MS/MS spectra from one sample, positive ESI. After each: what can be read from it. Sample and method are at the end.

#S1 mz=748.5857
[57.0708,0.081] C4H9+|[69.0456,0.230]|[69.0707,0.042] C5H9+|[71.0864,0.095] C5H11+|[72.0816,0.226] C4H10N+|[81.0705,0.083] C6H9+|[83.0864,0.090] C6H11+|[85.1019,0.119] C6H13+|[89.0604,0.043]|[95.0861,0.143] C7H11+|[97.1017,0.077] C7H13+|[109.1018,0.082] C8H13+|[123.1172,0.050] C9H15+|[137.1326,0.048] C10H17+|[170.0579,0.400] C4H13NO4P+|[172.2061,0.231]|[184.0736,0.116]|[239.2370,0.084] C16H31O+|[267.2693,0.045] C18H35O+|[579.5353,1.000] C37H71O4+|[580.5390,0.410]
Result: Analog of *OCC(COP(=O)(O)OCCN(C)C)O* with * = 2 chains, 32:0 in total; mass difference +28.0313, +C2H4. Likely C41H82NO8P, observed as [M+H]+. The scaffold is a hypothesis. RT 1347 s.

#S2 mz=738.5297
[71.0863,0.044] C5H11+|[73.0656,0.053] C4H9O+|[83.0862,0.048] C6H11+|[95.0863,0.050] C7H11+|[109.1016,0.041] C8H13+|[237.2218,0.056] C16H29O+|[312.3633,0.137] C21H46N+|[313.3655,0.042]|[549.4884,1.000] C35H65O4+|[550.4913,0.376]
Result: Level 3: PG 32:1 | C38H73O10P | [M+NH4]+. RT 1411 s.

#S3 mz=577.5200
[57.0708,0.233] C4H9+|[67.0551,0.090] C5H7+|[69.0707,0.244] C5H9+|[71.0500,0.177] C4H7O+|[71.0864,0.230] C5H11+|[81.0706,0.383] C6H9+|[83.0863,0.587] C6H11+|[85.0655,0.080] C5H9O+|[85.1019,0.160] C6H13+|[95.0862,0.462] C7H11+|[97.1018,1.000] C7H13+|[98.1051,0.068]|[109.1017,0.404] C8H13+|[111.1173,0.673] C8H15+|[123.1173,0.321] C9H15+|[125.1329,0.325] C9H17+|[137.1327,0.207] C10H17+|[139.1485,0.105] C10H19+|[151.1484,0.108] C11H19+|[361.3831,0.175] C26H49+|[379.3936,0.450] C26H51O+|[380.3973,0.122]
Result: Composition C37H69O4+; not identified further. RT 1406 s.

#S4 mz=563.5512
[57.0708,0.056] C4H9+|[69.0707,0.074] C5H9+|[81.0706,0.073] C6H9+|[83.0862,0.122] C6H11+|[95.0862,0.108] C7H11+|[97.1018,0.145] C7H13+|[100.0762,0.058] C5H10NO+|[109.1017,0.068] C8H13+|[111.1174,0.095] C8H15+|[114.0917,0.085] C6H12NO+|[121.1016,0.068] C9H13+|[123.1172,0.056] C9H15+|[128.1073,0.068] C7H14NO+|[135.1171,0.106] C10H15+|[149.1327,0.094] C11H17+|[163.1482,0.068] C12H19+|[247.2422,0.338] C18H31+|[248.2451,0.060]|[265.2528,0.325] C18H33O+|[266.2560,0.059]|[282.2792,1.000] C18H36NO+|[283.2825,0.180]
Result: Composition C36H71N2O2+; not identified further. RT 1313 s.

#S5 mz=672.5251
[87.0448,0.065] C4H7O2+|[89.0604,1.000] C4H9O2+|[90.0638,0.041]|[101.0717,0.051]|[107.0707,0.055] C4H11O3+|[133.0862,0.973] C6H13O3+|[134.0896,0.053]|[177.1124,0.307] C8H17O4+|[459.2786,0.050]
Result: C34H74NO11+; most likely C34H70O11 as [M+NH4]+. No structure assigned. Likely class: Organooxygen compounds. RT 1326 s.
Ranked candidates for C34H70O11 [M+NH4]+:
CCCCCCCCCCCCCCOCCOCCOCCOCCOCCOCCOCCOCCOCCOCCO (0.28)
CCCCCCCCCCCCC(C)OCCOCCOCCOCCOCCOCCOCCOCCOCCOCCO (in silico) (0.05)
none of these (0.67)

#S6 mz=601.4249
[67.0551,0.044] C5H7+|[69.0456,0.065]|[89.0605,0.042]|[109.1017,1.000] C8H13+|[110.1049,0.078]|[127.1121,0.126] C8H15O+|[133.0862,0.057]|[221.1539,0.055] C14H21O2+
Result: Composition C40H57O4+; not identified further. RT 1327 s.

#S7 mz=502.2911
[120.9665,0.065]|[313.2738,0.589]|[314.2773,0.122]|[339.2896,0.092]|[441.2374,0.190] C21H39NaO6P+|[442.2407,0.042]|[459.2483,1.000] C21H41NaO7P+|[460.2520,0.232]|[502.2911,0.083] precursor
Result: Level 3: C23H46NO7P | [M+Na]+ | LPE 18:1 or isomer. RT 1410 s.

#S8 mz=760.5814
[87.0448,0.059] C4H7O2+|[89.0604,0.577]|[133.0862,0.486]|[177.1125,0.144]|[184.0736,1.000] C5H15NO4P+|[185.0775,0.045]
Result: Lipid: PC 34:1 (C42H82NO8P, [M+H]+). RT 1302 s.

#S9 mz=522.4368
[55.0552,0.053] C4H7+|[73.0656,1.000] C4H9O+|[117.0703,0.156] C9H9+|[145.1225,0.165] C8H17O2+|[311.2945,0.088]
Result: C28H60NO7+; most likely C28H56O7 as [M+NH4]+. No structure assigned. RT 1369 s.

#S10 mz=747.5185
[57.0708,0.059] C4H9+|[67.0551,0.077] C5H7+|[69.0708,0.127] C5H9+|[72.0816,0.070]|[81.0706,0.157] C6H9+|[83.0862,0.144] C6H11+|[95.0861,0.196] C7H11+|[97.1019,0.169] C7H13+|[109.1017,0.107] C8H13+|[111.1173,0.098] C8H15+|[121.1015,0.139] C9H13+|[123.1172,0.087] C9H15+|[135.1170,0.121] C10H15+|[149.1326,0.058] C11H17+|[170.0580,0.150] C8H10O4+•|[184.0737,0.258] C9H12O4+•|[237.2216,0.140] C16H29O+|[265.2531,0.131] C18H33O+|[311.2589,0.064] C19H35O3+|[575.5040,1.000] C37H67O4+|[576.5072,0.447]|[579.5356,0.487] C37H71O4+
Result: C40H76O10P+; most likely C40H75O10P as [M+H]+. No structure assigned. Likely class: Glycerophospholipids. RT 1412 s.

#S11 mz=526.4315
[57.0708,0.055] C4H9+|[71.0863,0.067] C5H11+|[85.1019,0.055] C6H13+|[87.0447,0.045] C4H7O2+|[89.0604,0.909]|[90.0638,0.040]|[96.9955,0.047]|[101.0717,0.057]|[109.1016,0.041] C8H13+|[133.0862,1.000]|[134.0896,0.057]|[177.1124,0.284]|[239.1494,0.045] C10H23O6+|[283.1749,0.054] C12H27O7+|[327.2013,0.278] C14H31O8+
Result: C27H60NO8+; most likely C27H56O8 as [M+NH4]+. No structure assigned. RT 1303 s.
Ranked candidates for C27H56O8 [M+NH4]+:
CCCCCCCCCCCCCOCCOCCOCCOCCOCCOCCOCCO (0.19)
CCCCCCCCCCCC(C)OCCOCCOCCOCCOCCOCCOCCO (in silico) (0.10)
none of these (0.71)

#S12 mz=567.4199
[59.0501,0.255] C3H7O+|[81.0706,0.359] C6H9+|[93.0706,0.601] C7H9+|[95.0861,0.449] C7H11+|[105.0703,0.338] C8H9+|[107.0861,0.483] C8H11+|[109.1017,0.357] C8H13+|[119.0860,1.000] C9H11+|[121.1017,0.399] C9H13+|[133.1016,0.723] C10H13+|[135.1171,0.320] C10H15+|[145.1014,0.925] C11H13+|[147.1167,0.269] C11H15+|[157.1015,0.456] C12H13+|[159.1168,0.539] C12H15+|[171.1168,0.406] C13H15+|[173.1328,0.335] C13H17+|[175.1483,0.430] C13H19+|[185.1323,0.264] C14H17+|[197.1326,0.338] C15H17+|[201.1643,0.256] C15H21+|[211.1479,0.295] C16H19+
Result: Composition C40H55O2+; not identified further. Likely class: Prenol lipids. RT 1368 s.

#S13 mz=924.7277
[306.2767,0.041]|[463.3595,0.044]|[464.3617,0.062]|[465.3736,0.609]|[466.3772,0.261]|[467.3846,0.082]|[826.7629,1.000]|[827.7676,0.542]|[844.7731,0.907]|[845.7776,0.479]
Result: Unassigned. RT 1271 s.

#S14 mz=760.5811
[89.0604,0.262]|[133.0863,0.199]|[177.1126,0.077]|[184.0736,1.000] C5H15NO4P+
Result: Lipid: PC 34:1 (C42H82NO8P, [M+H]+). RT 1340 s.

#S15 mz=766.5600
[57.0709,0.041] C4H9+|[81.0708,0.070] C6H9+|[83.0864,0.053] C6H11+|[95.0862,0.099] C7H11+|[97.1019,0.058] C7H13+|[101.0715,0.108]|[109.1018,0.049] C8H13+|[121.1018,0.046] C9H13+|[184.0737,0.113]|[223.0636,0.044]|[239.2373,0.063] C16H31O+|[265.2531,0.058] C18H33O+|[575.5018,0.074]|[576.5081,0.347]|[577.5186,1.000] C37H69O4+|[578.5223,0.423]|[599.4502,0.054]
Result: Level 3: PG 34:1 | C40H77O10P | [M+NH4]+. RT 1374 s.

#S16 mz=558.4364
[57.0709,0.136] C4H9+|[71.0864,0.161] C5H11+|[83.0865,0.130] C6H11+|[85.1019,0.114] C6H13+|[89.0604,0.210]|[95.0862,0.105] C7H11+|[97.1019,0.136] C7H13+|[101.0716,0.217]|[109.1018,0.131] C8H13+|[114.0555,0.394] C5H8NO2+|[132.0659,0.626] C5H10NO3+|[133.0864,0.130]|[209.1903,0.655] C14H25O+|[294.2053,0.099]|[312.2178,0.088] C17H30NO4+|[322.2378,0.896]|[323.2403,0.177]|[340.2485,1.000] C19H34NO4+|[341.2506,0.216]|[358.2590,0.358] C19H36NO5+|[359.2607,0.090]|[376.2701,0.099] C19H38NO6+
Result: C31H60NO7+; most likely C31H59NO7 as [M+H]+. No structure assigned. RT 1298 s.

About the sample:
Organism: Nostoc punctiforme
Mass spectrometer: Q Exactive
Study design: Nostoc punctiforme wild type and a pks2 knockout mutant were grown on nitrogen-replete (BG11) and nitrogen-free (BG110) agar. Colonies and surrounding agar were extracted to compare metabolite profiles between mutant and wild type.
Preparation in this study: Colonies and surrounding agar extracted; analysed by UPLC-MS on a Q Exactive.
Genotype: pks2 knockout
Extract: colony and surrounding agar
Strain: ATCC 29133 (PCC 73102)
Dataset: Nostoc punctiforme ATCC 29133
MassIVE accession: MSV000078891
